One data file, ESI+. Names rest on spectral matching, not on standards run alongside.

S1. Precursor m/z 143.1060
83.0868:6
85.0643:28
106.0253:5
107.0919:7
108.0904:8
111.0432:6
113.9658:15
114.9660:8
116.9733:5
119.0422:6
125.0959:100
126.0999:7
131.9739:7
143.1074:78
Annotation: The ion is C8H15O2+. Elutes at 54 s.
Fragment ions: 85.0643 C5H9O+ (C3H6O lost) | 125.0959 C8H13O+ (H2O lost) | 143.1074 C8H15O2+ precursor
Structure candidates for C8H14O2 [M+H]+, most likely first: gamma-Octanolactone, CCCCC1CCC(=O)O1 (0.07) | CCCC1CCCC(=O)O1 (0.07) | not listed (0.86)

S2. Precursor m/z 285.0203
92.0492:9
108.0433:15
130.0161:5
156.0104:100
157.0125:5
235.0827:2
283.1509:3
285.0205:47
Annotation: Level 2: Sulfachloropyridazine | C10H9ClN4O2S | [M+H]+ | Nc1ccc(S(=O)(=O)Nc2ccc(Cl)nn2)cc1 Alternative with the same formula: Sulfaclozine (Nc1ccc(S(=O)(=O)Nc2cncc(Cl)n2)cc1). Elutes at 152 s.
Fragment ions: 92.0492 C6H6N+ (C4H4ClN3O2S lost) | 130.0161 C4H5ClN3+ (C6H5NO2S lost) | 156.0104 C6H6NO2S+ (C4H4ClN3 lost) | 285.0205 C10H10ClN4O2S+ precursor

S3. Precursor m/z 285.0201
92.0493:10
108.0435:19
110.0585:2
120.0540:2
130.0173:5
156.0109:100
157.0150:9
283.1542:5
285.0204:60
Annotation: Level 2: Sulfachloropyridazine | C10H9ClN4O2S | [M+H]+ | Nc1ccc(S(=O)(=O)Nc2ccc(Cl)nn2)cc1 The spectrum does not separate it from Sulfaclozine (Nc1ccc(S(=O)(=O)Nc2cncc(Cl)n2)cc1). Elutes at 153 s.
Fragment ions: 92.0493 C6H6N+ (C4H4ClN3O2S lost) | 108.0435 C6H6NO+ (C4H4ClN3OS lost) | 130.0173 C4H5ClN3+ (C6H5NO2S lost) | 156.0109 C6H6NO2S+ (C4H4ClN3 lost) | 285.0204 C10H10ClN4O2S+ precursor

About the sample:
Organism: Homo sapiens
Acquired on: maXis
Study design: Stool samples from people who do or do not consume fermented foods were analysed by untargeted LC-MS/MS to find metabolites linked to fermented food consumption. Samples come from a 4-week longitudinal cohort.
Material: feces
Study: Danone fermentation study
MassIVE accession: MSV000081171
